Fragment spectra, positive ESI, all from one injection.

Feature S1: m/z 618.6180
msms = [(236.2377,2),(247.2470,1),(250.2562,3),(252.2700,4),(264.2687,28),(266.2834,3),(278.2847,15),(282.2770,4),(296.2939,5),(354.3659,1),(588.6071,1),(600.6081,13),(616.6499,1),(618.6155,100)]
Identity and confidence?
Lipid: Cer 41:1;O2 (C41H81NO3, [M+H-H2O]+). Sum composition; the individual chains are not resolved. Eluted at 8.6 min.
Peak assignments: 618.6155: C41H80NO2+ precursor; 600.6081: C41H78NO+; 296.2939: C19H38NO+; 278.2847: C19H36N+; 266.2834: C18H36N+; 264.2687: C18H34N+; 252.2700: C17H34N+; 236.2377: C16H30N+

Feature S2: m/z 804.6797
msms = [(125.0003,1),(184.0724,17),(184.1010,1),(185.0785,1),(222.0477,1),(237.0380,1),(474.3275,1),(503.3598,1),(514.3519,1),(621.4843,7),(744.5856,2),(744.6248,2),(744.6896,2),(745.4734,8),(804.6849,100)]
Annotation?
[M+H]+ of PC O-38:0, C46H94NO7P (rule-based lipid annotation). Eluted at 8.6 min.
Peak assignments: 804.6849: C46H95NO7P+ precursor; 744.6248: C43H87NO6P+; 621.4843: C34H70O7P+; 184.0724: C5H15NO4P+; 125.0003: C2H6O4P+

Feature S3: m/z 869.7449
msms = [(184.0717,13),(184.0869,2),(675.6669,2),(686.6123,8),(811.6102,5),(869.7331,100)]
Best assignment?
SM 46:2;O2, C51H101N2O6P, [M+H]+; sphingomyelin by its class-specific fragments. Eluted at 8.7 min.

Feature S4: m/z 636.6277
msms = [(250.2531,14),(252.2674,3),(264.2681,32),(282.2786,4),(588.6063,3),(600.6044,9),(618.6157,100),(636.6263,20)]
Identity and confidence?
Lipid: Cer 41:1;O2 (C41H81NO3, [M+H]+). Eluted at 8.7 min.
Peak assignments: 636.6263: C41H82NO3+ precursor; 618.6157: C41H80NO2+; 600.6044: C41H78NO+; 282.2786: C18H36NO+; 264.2681: C18H34N+; 250.2531: C17H32N+

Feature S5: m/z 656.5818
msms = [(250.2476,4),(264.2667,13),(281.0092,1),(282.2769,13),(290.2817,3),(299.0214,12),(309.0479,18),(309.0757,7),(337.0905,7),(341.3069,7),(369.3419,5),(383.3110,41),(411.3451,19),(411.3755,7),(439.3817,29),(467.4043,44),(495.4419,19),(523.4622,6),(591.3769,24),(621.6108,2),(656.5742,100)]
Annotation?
Level 4: C39H78NO6+. Eluted at 8.7 min.
Peak assignments: 495.4419: C31H59O4+; 439.3817: C27H51O4+; 411.3451: C25H47O4+; 341.3069: C21H41O3+

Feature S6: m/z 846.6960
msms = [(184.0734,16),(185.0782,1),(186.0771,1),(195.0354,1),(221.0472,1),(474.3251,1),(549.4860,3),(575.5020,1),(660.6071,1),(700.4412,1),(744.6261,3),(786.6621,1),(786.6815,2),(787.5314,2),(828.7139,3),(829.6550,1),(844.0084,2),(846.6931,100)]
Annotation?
PC 40:0, C48H96NO8P, [M+H]+; phosphatidylcholine by its class-specific fragments. Eluted at 8.7 min.
Peak assignments: 846.6931: C48H97NO8P+ precursor; 744.6261: C43H87NO6P+; 660.6071: C39H83NO4P+; 549.4860: C35H65O4+; 184.0734: C5H15NO4P+

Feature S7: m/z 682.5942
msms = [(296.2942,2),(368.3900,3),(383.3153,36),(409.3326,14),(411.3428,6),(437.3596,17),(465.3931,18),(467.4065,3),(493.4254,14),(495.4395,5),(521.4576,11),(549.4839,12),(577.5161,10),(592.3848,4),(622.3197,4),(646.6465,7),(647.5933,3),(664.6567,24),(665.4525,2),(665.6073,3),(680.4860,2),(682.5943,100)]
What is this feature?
triacylglycerol; TG 38:1; C41H76O6; [M+NH4]+. Eluted at 8.8 min.
Peak assignments: 682.5943: C41H80NO6+ precursor; 577.5161: C37H69O4+; 521.4576: C33H61O4+; 495.4395: C31H59O4+; 493.4254: C31H57O4+; 465.3931: C29H53O4+; 409.3326: C25H45O4+; 383.3153: C23H43O4+; 368.3900: C24H50NO+; 296.2942: C19H38NO+

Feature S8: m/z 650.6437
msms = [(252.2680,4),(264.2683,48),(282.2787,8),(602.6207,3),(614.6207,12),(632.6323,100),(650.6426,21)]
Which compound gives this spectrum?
[M+H]+ of Cer 18:1;O2/24:0, C42H83NO3 (rule-based lipid annotation). Double-bond positions are not determined. Eluted at 8.9 min.
Peak assignments: 650.6426: C42H84NO3+ precursor; 632.6323: C42H82NO2+; 614.6207: C42H80NO+; 282.2787: C18H36NO+; 264.2683: C18H34N+; 252.2680: C17H34N+

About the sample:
Source given for the study: Homo sapiens/Rattus norvegicus
Method: QTOF positive mode
Project: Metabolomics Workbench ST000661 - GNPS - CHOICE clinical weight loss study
